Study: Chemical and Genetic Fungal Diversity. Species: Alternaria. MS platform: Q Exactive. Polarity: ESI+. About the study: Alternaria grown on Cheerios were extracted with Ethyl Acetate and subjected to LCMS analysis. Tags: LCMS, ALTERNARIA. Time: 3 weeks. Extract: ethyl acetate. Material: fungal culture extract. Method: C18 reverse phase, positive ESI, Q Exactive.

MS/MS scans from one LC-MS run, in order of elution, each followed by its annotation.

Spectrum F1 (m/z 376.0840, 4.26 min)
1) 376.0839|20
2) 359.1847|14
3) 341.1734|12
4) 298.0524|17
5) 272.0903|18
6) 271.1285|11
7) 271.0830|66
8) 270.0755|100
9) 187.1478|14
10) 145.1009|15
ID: Best ion formula, uncertain: C18H18NO6S+. (p = 0.56).
Annotated peaks: 145.1009 = C11H13+ | 270.0755 = C15H12NO4+ loss of C3H6O2S | 271.0830 = C15H13NO4+• | 272.0903 = C15H14NO4+ loss of C3H4O2S | 298.0524 = C16H12NO3S+ loss of C2H6O3 | 376.0839 = C18H18NO6S+ precursor

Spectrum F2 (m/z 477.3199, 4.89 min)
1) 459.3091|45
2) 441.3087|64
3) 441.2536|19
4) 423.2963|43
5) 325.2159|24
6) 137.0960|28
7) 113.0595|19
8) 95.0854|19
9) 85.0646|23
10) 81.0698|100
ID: Ion formula C28H45O6+; adduct and structure open. Likely class: Steroids and steroid derivatives. (p = 0.97).
Annotated peaks: 81.0698 = C6H9+ | 85.0646 = C5H9O+ | 95.0854 = C7H11+ | 113.0595 = C6H9O2+ | 137.0960 = C9H13O+ | 459.3091 = C28H43O5+ loss of H2O

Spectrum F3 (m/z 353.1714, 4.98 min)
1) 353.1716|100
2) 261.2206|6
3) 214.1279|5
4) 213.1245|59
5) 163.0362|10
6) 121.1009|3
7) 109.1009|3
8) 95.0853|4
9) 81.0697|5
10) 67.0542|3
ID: Ion C20H26NaO4+, likely [M+Na]+ of C20H26O4; structure open. (p = 0.95).
Annotated peaks: 67.0542 = C5H7+ | 81.0697 = C6H9+ | 95.0853 = C7H11+ | 109.1009 = C8H13+ | 163.0362 = C7H8NaO3+ loss of C13H18O | 213.1245 = C13H18NaO+ loss of C7H8O3 | 353.1716 = C20H26NaO4+ precursor
